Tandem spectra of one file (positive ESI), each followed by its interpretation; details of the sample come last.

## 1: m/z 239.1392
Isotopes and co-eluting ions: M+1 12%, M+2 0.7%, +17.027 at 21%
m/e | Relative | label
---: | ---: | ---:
56.0506 | 4 | 
57.0256 | 1 | 
89.0609 | 2 | 
110.0618 | 1 | 
148.1132 | 5 | C10H14N+ (loss of C2H5NO3)
164.1084 | 4 | 
165.1390 | 12 | C10H17N2+ (loss of C2H2O3)
166.1241 | 6 | C10H16NO+ (loss of C2H3NO2)
170.0815 | 2 | 
176.1072 | 10 | C11H14NO+ (loss of CH5NO2)
184.1345 | 2 | 
193.0625 | 2 | 
193.1340 | 100 | C11H17N2O+ (loss of CH2O2)
194.0862 | 5 | 
194.1192 | 6 | C11H16NO2+ (loss of CH3NO)
212.1283 | 19 | C11H18NO3+ (loss of HCN)
221.1286 | 11 | C12H17N2O2+ (loss of H2O)
239.1395 | 33 | precursor
Identity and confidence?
Ion formula C12H19N2O3+; adduct and structure open. RT = 11 s Energy setting: 35.
Chance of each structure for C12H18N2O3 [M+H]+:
O=C(O)C1C2CNCC(C2)C2CCCC(=O)N21, p=0.04
2-amino-6-(2-formyl-5-methylpyrrol-1-yl)hexanoic acid, Cc1ccc(C=O)n1CCCCC(N)C(=O)O (in silico), p=0.04
O=C(O)C1CC2(CN1)CC1(CCCC1)NC2=O, p=0.03
other, p=0.89

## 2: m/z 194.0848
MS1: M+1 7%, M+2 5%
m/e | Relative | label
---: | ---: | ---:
71.0738 | 3 | 
72.0816 | 47 | C4H10N+ (loss of C3H6O3S)
95.1138 | 3 | 
123.0114 | 23 | C3H7O3S+ (loss of C4H9N)
123.1078 | 3 | 
135.0443 | 8 | 
141.0222 | 5 | 
147.0807 | 43 | 
148.1119 | 5 | 
183.1414 | 3 | 
194.0849 | 100 | precursor
Identity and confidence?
Ion formula C7H16NO3S+; adduct and structure open. This ion alone may not settle the call. RT = 14 s Energy setting: 35.

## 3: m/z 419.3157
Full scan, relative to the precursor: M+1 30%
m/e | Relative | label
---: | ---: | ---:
57.0707 | 17 | C4H9+
61.0308 | 4 | 
71.0864 | 52 | C5H11+
73.0396 | 4 | 
85.1018 | 35 | C6H13+
149.0237 | 100 | C8H5O3+
252.1244 | 5 | 
294.9396 | 5 | 
367.8503 | 6 | 
Which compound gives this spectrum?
Ion formula C26H43O4+; adduct and structure open. RT = 15 s Energy setting: 35.

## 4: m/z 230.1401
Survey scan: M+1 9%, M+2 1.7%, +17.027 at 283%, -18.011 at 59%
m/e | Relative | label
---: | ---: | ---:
53.8948 | 2 | 
53.9115 | 2 | 
121.1489 | 2 | 
124.0873 | 8 | C6H10N3+ (loss of C6H6N2)
148.0872 | 9 | C8H10N3+ (loss of C4H6N2)
189.1138 | 3 | C10H13N4+ (loss of C2H3N)
230.1404 | 100 | precursor
What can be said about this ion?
Ion formula C12H16N5+; adduct and structure open. RT = 21 s Energy setting: 35.

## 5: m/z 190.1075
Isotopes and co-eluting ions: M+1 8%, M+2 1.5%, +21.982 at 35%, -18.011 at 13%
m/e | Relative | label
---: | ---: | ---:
67.9291 | 4 | 
75.0162 | 4 | 
98.0606 | 36 | C5H8NO+ (loss of C3H8O3)
100.0761 | 4 | C5H10NO+ (loss of C3H6O3)
105.8843 | 4 | 
109.0333 | 4 | 
116.0711 | 100 | C5H10NO2+ (loss of C3H6O2)
116.1069 | 4 | C6H14NO+ (loss of C2H2O3)
149.0236 | 19 | 
166.9173 | 5 | 
190.1079 | 18 | precursor
What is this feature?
Ion formula C8H16NO4+; adduct and structure open. Likely class: Carboxylic acids and derivatives. RT = 22 s Energy setting: 35.

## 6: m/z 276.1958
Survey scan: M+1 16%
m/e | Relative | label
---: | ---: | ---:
57.0706 | 7 | C4H9+
82.8968 | 3 | 
93.1104 | 3 | 
128.0591 | 3 | 
161.0966 | 11 | C11H13O+ (loss of C6H13NO)
177.1282 | 5 | C12H17O+ (loss of C5H9NO)
217.1599 | 5 | C15H21O+ (loss of C2H5NO)
233.1909 | 18 | C16H25O+ (loss of HNCO)
234.1857 | 100 | C15H24NO+ (loss of C2H2O)
Identity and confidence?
Ion formula C17H26NO2+; adduct and structure open. RT = 22 s Energy setting: 35.
Chance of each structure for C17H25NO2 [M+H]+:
CC(C)(C)c1cc(C2CC(=O)N2)cc(C(C)(C)C)c1O (in silico), p=0.10
3-(3,5-ditert-butyl-2-hydroxyphenyl)prop-2-enamide, CC(C)(C)c1cc(C=CC(N)=O)c(O)c(C(C)(C)C)c1, p=0.03
other, p=0.87

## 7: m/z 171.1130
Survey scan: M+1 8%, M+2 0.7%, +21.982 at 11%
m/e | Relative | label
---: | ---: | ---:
72.0452 | 8 | C3H6NO+ (loss of C5H9NO)
83.0861 | 3 | C6H11+ (loss of C2H4N2O2)
89.0716 | 12 | C3H9N2O+ (loss of C5H6O)
108.0814 | 2 | C7H10N+ (loss of CH5NO2)
114.0920 | 6 | C6H12NO+ (loss of C2H3NO)
125.1077 | 28 | C7H13N2+ (loss of CH2O2)
126.0916 | 7 | C7H12NO+ (loss of CH3NO)
142.0865 | 7 | C7H12NO2+ (loss of CH3N)
153.1026 | 4 | C8H13N2O+ (loss of H2O)
154.0866 | 8 | C8H12NO2+ (loss of NH3)
167.1186 | 1 | 
171.1131 | 100 | precursor
Best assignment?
Ion formula C8H15N2O2+; adduct and structure open. RT = 29 s Energy setting: 35.
Chance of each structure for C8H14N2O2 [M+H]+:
1,5-diazecane-2,6-dione, O=C1CCCCNC(=O)CCN1, p=0.10
other, p=0.90

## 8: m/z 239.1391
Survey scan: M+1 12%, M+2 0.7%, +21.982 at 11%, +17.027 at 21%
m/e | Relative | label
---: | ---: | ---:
56.0504 | 5 | C3H6N+ (loss of C9H13NO3)
110.0608 | 2 | 
136.1401 | 1 | 
148.1127 | 6 | C10H14N+ (loss of C2H5NO3)
149.0960 | 2 | 
164.1077 | 7 | C10H14NO+ (loss of C2H5NO2)
165.1388 | 10 | C10H17N2+ (loss of C2H2O3)
166.1229 | 8 | C10H16NO+ (loss of C2H3NO2)
176.1074 | 13 | C11H14NO+ (loss of CH5NO2)
193.0603 | 2 | 
193.1340 | 100 | C11H17N2O+ (loss of CH2O2)
194.0852 | 1 | 
194.1188 | 5 | C11H16NO2+ (loss of CH3NO)
212.1287 | 22 | C11H18NO3+ (loss of HCN)
221.1289 | 14 | C12H17N2O2+ (loss of H2O)
239.1397 | 33 | precursor
What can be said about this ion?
Ion formula C12H19N2O3+; adduct and structure open. Likely class: Carboxylic acids and derivatives. RT = 35 s Energy setting: 35.
Chance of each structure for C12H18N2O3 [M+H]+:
O=C(O)C1C2CNCC(C2)C2CCCC(=O)N21, p=0.04
2-amino-6-(2-formyl-5-methylpyrrol-1-yl)hexanoic acid, Cc1ccc(C=O)n1CCCCC(N)C(=O)O (in silico), p=0.04
O=C(O)C1CC2(CN1)CC1(CCCC1)NC2=O, p=0.03
other, p=0.89

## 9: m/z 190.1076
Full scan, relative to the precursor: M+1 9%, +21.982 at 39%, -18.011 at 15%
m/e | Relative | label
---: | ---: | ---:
66.0909 | 3 | 
85.0828 | 3 | 
98.0607 | 34 | C5H8NO+ (loss of C3H8O3)
100.0768 | 4 | 
116.0710 | 100 | C5H10NO2+ (loss of C3H6O2)
149.0238 | 20 | 
190.1088 | 14 | precursor
Best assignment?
Ion formula C8H16NO4+; adduct and structure open. Likely class: Carboxylic acids and derivatives. RT = 45 s Energy setting: 35.

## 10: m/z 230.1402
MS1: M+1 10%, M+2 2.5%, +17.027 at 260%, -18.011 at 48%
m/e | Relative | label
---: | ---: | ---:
53.0559 | 2 | 
53.9755 | 2 | 
82.0660 | 2 | C5H8N+ (loss of C7H8N4)
124.0872 | 8 | C6H10N3+ (loss of C6H6N2)
134.0697 | 3 | 
148.0870 | 8 | C8H10N3+ (loss of C4H6N2)
149.0823 | 3 | C7H9N4+ (loss of C5H7N)
230.1404 | 100 | precursor
Annotation?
Ion formula C12H16N5+; adduct and structure open. Likely class: Diazines. RT = 46 s Energy setting: 35.

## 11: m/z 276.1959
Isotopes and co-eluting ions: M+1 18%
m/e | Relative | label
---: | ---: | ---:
57.0708 | 4 | C4H9+
92.9310 | 2 | 
133.9552 | 3 | 
161.0967 | 12 | C11H13O+ (loss of C6H13NO)
177.1277 | 6 | C12H17O+ (loss of C5H9NO)
233.1909 | 15 | C16H25O+ (loss of HNCO)
234.1857 | 100 | C15H24NO+ (loss of C2H2O)
What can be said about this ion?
Ion formula C17H26NO2+; adduct and structure open. RT = 49 s Energy setting: 35.
Chance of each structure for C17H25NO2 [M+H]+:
CC(C)(C)c1cc(C2CC(=O)N2)cc(C(C)(C)C)c1O (in silico), p=0.10
3-(3,5-ditert-butyl-2-hydroxyphenyl)prop-2-enamide, CC(C)(C)c1cc(C=CC(N)=O)c(O)c(C(C)(C)C)c1, p=0.03
other, p=0.87

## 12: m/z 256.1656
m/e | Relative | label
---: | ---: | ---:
89.0611 | 4 | 
165.1395 | 7 | C10H17N2+ (loss of C2H5NO3)
166.9759 | 9 | 
193.1341 | 100 | C11H17N2O+ (loss of CH5NO2)
212.0332 | 19 | 
212.1289 | 9 | C11H18NO3+ (loss of CH4N2)
221.1286 | 5 | C12H17N2O2+ (loss of H2O + NH3)
239.1395 | 68 | C12H19N2O3+ (loss of NH3)
What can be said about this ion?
C12H22N3O3+; most likely C12H18N2O3 as [M+NH4]+. No structure assigned. RT = 49 s Energy setting: 35.

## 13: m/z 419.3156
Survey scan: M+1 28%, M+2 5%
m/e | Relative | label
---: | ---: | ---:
57.0708 | 19 | C4H9+
59.9119 | 5 | 
71.0864 | 78 | C5H11+
85.1018 | 46 | C6H13+
120.8914 | 6 | 
149.0237 | 100 | C8H5O3+
167.0342 | 8 | C8H7O4+
178.1311 | 5 | 
277.9645 | 5 | 
Best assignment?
Ion formula C26H43O4+; adduct and structure open. Likely class: Benzene and substituted derivatives. RT = 63 s Energy setting: 35.

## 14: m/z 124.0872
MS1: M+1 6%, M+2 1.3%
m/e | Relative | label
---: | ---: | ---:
68.0471 | 2 | 
83.0612 | 3 | C4H7N2+ (loss of C2H3N)
107.0616 | 2 | C6H7N2+ (loss of NH3)
124.0874 | 100 | precursor
What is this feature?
Ion formula C6H10N3+; adduct and structure open. RT = 66 s Energy setting: 35.

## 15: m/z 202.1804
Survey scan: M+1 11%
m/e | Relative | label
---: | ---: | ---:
62.0609 | 9 | C2H8NO+ (loss of C9H16O)
102.0920 | 38 | C5H12NO+ (loss of C6H12O)
115.1057 | 3 | 
202.1805 | 100 | precursor
What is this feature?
Ion formula C11H24NO2+; adduct and structure open. RT = 69 s Energy setting: 35.
Chance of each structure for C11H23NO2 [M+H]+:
4-Hydroxy-1-(2-hydroxyethyl)-2,2,6,6-tetramethylpiperidine, CC1(C)CC(O)CC(C)(C)N1CCO, p=0.46
other, p=0.54

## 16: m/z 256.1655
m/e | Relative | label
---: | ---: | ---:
67.0589 | 3 | 
78.0936 | 3 | 
89.0606 | 5 | 
165.1394 | 6 | C10H17N2+ (loss of C2H5NO3)
166.9763 | 8 | 
193.1340 | 100 | C11H17N2O+ (loss of CH5NO2)
212.0337 | 21 | 
212.1290 | 7 | C11H18NO3+ (loss of CH4N2)
221.1304 | 5 | C12H17N2O2+ (loss of H2O + NH3)
239.1394 | 72 | C12H19N2O3+ (loss of NH3)
250.0721 | 3 | 
Best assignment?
C12H22N3O3+; most likely C12H18N2O3 as [M+NH4]+. No structure assigned. RT = 76 s Energy setting: 35.

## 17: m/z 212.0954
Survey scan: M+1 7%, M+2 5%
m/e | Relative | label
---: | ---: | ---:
58.0660 | 1 | C3H8N+ (loss of C4H10O4S)
59.0501 | 1 | C3H7O+ (loss of C4H11NO3S)
72.0816 | 3 | C4H10N+ (loss of C3H8O4S)
90.0921 | 8 | C4H12NO+ (loss of C3H6O3S)
123.0115 | 6 | C3H7O3S+ (loss of C4H11NO)
168.0693 | 4 | C5H14NO3S+ (loss of C2H4O)
212.0954 | 100 | precursor
What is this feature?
Ion formula C7H18NO4S+; adduct and structure open. Likely class: Organic sulfonic acids and derivatives. RT = 82 s Energy setting: 35.

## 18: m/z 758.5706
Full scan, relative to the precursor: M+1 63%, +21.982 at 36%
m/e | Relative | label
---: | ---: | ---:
60.0816 | 1 | 
86.0971 | 8 | C5H12N+
125.0002 | 4 | C2H6O4P+
184.0090 | 2 | 
184.0737 | 100 | C5H15NO4P+
184.1088 | 1 | 
299.0622 | 1 | 
Which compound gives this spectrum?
PC 34:2, C42H80NO8P, [M+H]+; phosphatidylcholine by its class-specific fragments. Sum composition; the individual chains are not resolved. RT = 82 s Energy setting: 35.

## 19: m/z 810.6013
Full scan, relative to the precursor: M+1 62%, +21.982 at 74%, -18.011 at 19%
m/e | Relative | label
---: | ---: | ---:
60.0816 | 1 | 
84.0814 | 1 | 
86.0971 | 9 | C5H12N+
102.0920 | 2 | 
123.1173 | 1 | 
125.0001 | 5 | C2H6O4P+
184.0471 | 1 | 
184.0737 | 100 | C5H15NO4P+
184.1400 | 1 | 
185.0772 | 5 | 
186.0786 | 2 | 
202.1077 | 2 | 
What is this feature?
phosphatidylcholine; PC 38:4; C46H84NO8P; [M+H]+. Only the total of carbons and double bonds is known. RT = 85 s Energy setting: 35.

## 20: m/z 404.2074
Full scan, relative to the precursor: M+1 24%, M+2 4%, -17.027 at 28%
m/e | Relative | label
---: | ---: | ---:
57.0344 | 1 | 
69.0343 | 12 | C4H5O+
81.0342 | 2 | 
83.0499 | 6 | C5H7O+
85.0291 | 3 | 
91.0397 | 2 | 
93.0705 | 9 | C7H9+
99.0448 | 2 | 
105.0705 | 100 | C8H9+
105.0987 | 2 | 
111.0447 | 7 | C6H7O2+
119.0497 | 4 | C8H7O+
121.0652 | 57 | C8H9O+
129.0550 | 8 | C6H9O3+
147.0656 | 6 | C6H11O4+
175.0157 | 4 | 
275.0684 | 1 | 
331.1311 | 11 | 
Identity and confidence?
C22H30NO6+; most likely C22H26O6 as [M+NH4]+. No structure assigned. RT = 91 s Energy setting: 35.
Chance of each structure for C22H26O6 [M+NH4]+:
Cc1ccc(C2OC3COC(c4ccc(C)cc4)OC3C(C(O)CO)O2)cc1, p=0.47
Cc1ccc(C2OCC(C(O)C(O)C3COC(c4ccc(C)cc4)O3)O2)cc1, p=0.09
Cc1ccccc1C1OC2COC(c3ccccc3C)OC2C(C(O)CO)O1, p=0.04
Cc1ccc(C2OCC(C3OC(c4ccc(C)cc4)OC3C(O)CO)O2)cc1, p=0.03
other, p=0.37

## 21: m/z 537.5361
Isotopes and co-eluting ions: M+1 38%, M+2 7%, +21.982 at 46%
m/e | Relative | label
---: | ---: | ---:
69.0707 | 4 | 
71.0863 | 2 | 
81.0707 | 3 | 
83.0862 | 5 | C6H11+
88.0763 | 2 | 
95.0862 | 4 | 
97.1018 | 6 | C7H13+
100.0763 | 2 | 
109.1017 | 2 | 
111.1173 | 3 | 
114.0918 | 3 | 
121.1015 | 3 | 
135.1171 | 4 | 
149.1329 | 3 | 
247.2424 | 4 | 
256.2637 | 100 | C16H34NO+
265.2529 | 3 | 
282.2790 | 3 | 
Which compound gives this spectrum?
Ion formula C34H69N2O2+; adduct and structure open. Likely class: Fatty Acyls. RT = 96 s Energy setting: 35.

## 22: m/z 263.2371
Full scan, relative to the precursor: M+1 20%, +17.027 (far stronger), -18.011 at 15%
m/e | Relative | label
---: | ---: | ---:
67.0551 | 37 | C5H7+ (loss of C13H24O)
81.0707 | 85 | C6H9+ (loss of C12H22O)
93.0708 | 15 | C7H9+ (loss of C11H22O)
95.0862 | 100 | C7H11+ (loss of C11H20O)
107.0862 | 16 | C8H11+ (loss of C10H20O)
109.1018 | 61 | C8H13+ (loss of C10H18O)
119.0860 | 14 | C9H11+ (loss of C9H20O)
121.1016 | 21 | C9H13+ (loss of C9H18O)
123.1174 | 33 | C9H15+ (loss of C9H16O)
133.1016 | 20 | C10H13+ (loss of C8H18O)
135.1172 | 16 | C10H15+ (loss of C8H16O)
137.1330 | 15 | C10H17+ (loss of C8H14O)
147.1170 | 18 | C11H15+ (loss of C7H16O)
161.1329 | 19 | C12H17+ (loss of C6H14O)
163.1484 | 14 | C12H19+ (loss of C6H12O)
175.1485 | 16 | C13H19+ (loss of C5H12O)
245.2271 | 37 | C18H29+ (loss of H2O)
263.2371 | 49 | precursor
What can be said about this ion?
Ion formula C18H31O+; adduct and structure open. RT = 101 s Energy setting: 35.

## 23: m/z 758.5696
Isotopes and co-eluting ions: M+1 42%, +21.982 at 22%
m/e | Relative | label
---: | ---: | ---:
60.0817 | 1 | 
86.0971 | 9 | C5H12N+
125.0001 | 4 | C2H6O4P+
184.0389 | 1 | 
184.0736 | 100 | C5H15NO4P+
184.1005 | 2 | 
184.1386 | 1 | 
What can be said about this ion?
phosphatidylcholine; PC 34:2; C42H80NO8P; [M+H]+. RT = 104 s Energy setting: 35.

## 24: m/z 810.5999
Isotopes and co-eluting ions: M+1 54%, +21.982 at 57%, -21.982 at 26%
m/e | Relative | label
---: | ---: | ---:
60.0816 | 1 | 
86.0971 | 10 | C5H12N+
125.0003 | 5 | C2H6O4P+
184.0038 | 1 | 
184.0738 | 100 | C5H15NO4P+
184.1346 | 1 | 
185.0774 | 3 | 
186.0788 | 1 | 
Best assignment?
phosphatidylcholine; PC 38:4; C46H84NO8P; [M+H]+. Only the total of carbons and double bonds is known. RT = 107 s Energy setting: 35.

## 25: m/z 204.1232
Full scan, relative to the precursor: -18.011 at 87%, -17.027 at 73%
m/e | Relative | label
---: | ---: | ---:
81.0707 | 18 | C6H9+ (loss of C3H9NO4)
98.0971 | 54 | C6H12N+ (loss of C3H6O4)
101.0603 | 11 | C5H9O2+ (loss of C4H9NO2)
109.0652 | 51 | C7H9O+ (loss of C2H9NO3)
109.1019 | 11 | C8H13+ (loss of CH5NO4)
113.0602 | 25 | C6H9O2+ (loss of C3H9NO2)
116.1075 | 28 | C6H14NO+ (loss of C3H4O3)
122.0972 | 19 | C8H12N+ (loss of CH6O4)
123.0814 | 17 | C8H11O+ (loss of CH7NO3)
123.1172 | 92 | 
127.0756 | 13 | C7H11O2+ (loss of C2H7NO2)
133.1020 | 15 | 
141.1281 | 12 | 
144.1021 | 100 | C7H14NO2+ (loss of C2H4O2)
151.1117 | 29 | 
169.0860 | 35 | C9H13O3+ (loss of H2O + NH3)
169.1226 | 29 | 
187.1331 | 27 | 
Identity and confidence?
Ion formula C9H18NO4+; adduct and structure open. RT = 113 s Energy setting: 35.
Chance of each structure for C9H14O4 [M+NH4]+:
1,1-Cyclopentanediacetic acid, O=C(O)CC1(CC(=O)O)CCCC1, p=0.11
other, p=0.89

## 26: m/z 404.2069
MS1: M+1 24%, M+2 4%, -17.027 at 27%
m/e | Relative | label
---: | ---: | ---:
69.0343 | 11 | C4H5O+
81.0342 | 2 | 
83.0499 | 5 | C5H7O+
85.0290 | 3 | 
91.0396 | 1 | 
93.0706 | 8 | C7H9+
99.0447 | 2 | 
105.0421 | 2 | 
105.0704 | 100 | C8H9+
111.0445 | 6 | C6H7O2+
119.0497 | 5 | C8H7O+
121.0311 | 1 | 
121.0652 | 60 | C8H9O+
129.0550 | 9 | C6H9O3+
147.0655 | 5 | C6H11O4+
175.0159 | 3 | 
275.0683 | 1 | 
331.1309 | 7 | 
Best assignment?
C22H30NO6+; most likely C22H26O6 as [M+NH4]+. No structure assigned. RT = 113 s Energy setting: 35.
Chance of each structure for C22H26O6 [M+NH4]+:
Cc1ccc(C2OC3COC(c4ccc(C)cc4)OC3C(C(O)CO)O2)cc1, p=0.47
Cc1ccc(C2OCC(C(O)C(O)C3COC(c4ccc(C)cc4)O3)O2)cc1, p=0.09
Cc1ccccc1C1OC2COC(c3ccccc3C)OC2C(C(O)CO)O1, p=0.04
Cc1ccc(C2OCC(C3OC(c4ccc(C)cc4)OC3C(O)CO)O2)cc1, p=0.03
other, p=0.37

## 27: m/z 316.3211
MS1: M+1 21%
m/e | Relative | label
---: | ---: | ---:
57.0708 | 2 | C4H9+
70.0660 | 2 | 
71.0863 | 3 | C5H11+
81.0705 | 1 | C6H9+
83.0861 | 1 | C6H11+
85.1019 | 2 | C6H13+
88.0764 | 7 | 
95.0861 | 1 | C7H11+
97.1017 | 1 | 
102.0918 | 3 | 
106.0868 | 18 | 
109.1018 | 1 | C8H13+
123.1171 | 1 | C9H15+ (loss of C10H27NO2)
159.0655 | 1 | 
216.1234 | 2 | 
272.2948 | 1 | C17H38NO+ (loss of C2H4O)
298.3108 | 6 | C19H40NO+ (loss of H2O)
316.3214 | 100 | precursor
What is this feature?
Ion formula C19H42NO2+; adduct and structure open. Likely class: Fatty Acyls. RT = 115 s Energy setting: 35.

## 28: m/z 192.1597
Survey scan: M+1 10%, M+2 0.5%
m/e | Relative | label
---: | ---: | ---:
59.0500 | 3 | C3H7O+ (loss of C6H15NO2)
81.0706 | 2 | C6H9+ (loss of C3H13NO3)
86.0607 | 1 | 
96.0815 | 1 | C6H10N+ (loss of C3H12O3)
98.0971 | 23 | C6H12N+ (loss of C3H10O3)
114.0918 | 3 | C6H12NO+ (loss of C3H10O2)
116.1075 | 12 | C6H14NO+ (loss of C3H8O2)
134.1179 | 2 | 
138.1281 | 2 | C9H16N+ (loss of 3 H2O)
156.1387 | 27 | C9H18NO+ (loss of 2 H2O)
174.1493 | 100 | C9H20NO2+ (loss of H2O)
174.1732 | 1 | 
174.2105 | 1 | 
192.1599 | 91 | precursor
Which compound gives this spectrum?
Triisopropanolamine, C9H21NO3, [M+H]+, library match (level 2). SMILES CC(O)CN(CC(C)O)CC(C)O. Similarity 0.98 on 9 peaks. RT = 118 s Energy setting: 35.

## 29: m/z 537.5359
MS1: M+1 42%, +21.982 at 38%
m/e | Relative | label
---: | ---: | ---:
69.0707 | 4 | 
71.0864 | 2 | 
81.0706 | 3 | 
83.0863 | 6 | C6H11+
88.0764 | 2 | 
95.0862 | 4 | 
97.1018 | 6 | C7H13+
100.0763 | 2 | 
109.1018 | 3 | 
111.1172 | 3 | 
114.0918 | 3 | 
121.1017 | 3 | 
135.1172 | 4 | 
149.1329 | 4 | 
247.2425 | 4 | 
256.2639 | 100 | C16H34NO+
265.2528 | 3 | 
282.2796 | 3 | 
Annotation?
Ion formula C34H69N2O2+; adduct and structure open. Likely class: Fatty Acyls. RT = 118 s Energy setting: 35.

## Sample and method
Source: Mus musculus
Mass spectrometer: Thermo Q Exactive Orbitrap
Study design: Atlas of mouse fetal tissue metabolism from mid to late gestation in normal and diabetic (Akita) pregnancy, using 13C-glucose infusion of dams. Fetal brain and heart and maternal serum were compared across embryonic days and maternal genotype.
This injection: health: diabetic pregnancy (hyperglycemic); material: fetal heart; genotype: Akita diabetic dam; time: embryonic day 10; treatment: 13C-glucose infusion of dam for 3 hours
Project: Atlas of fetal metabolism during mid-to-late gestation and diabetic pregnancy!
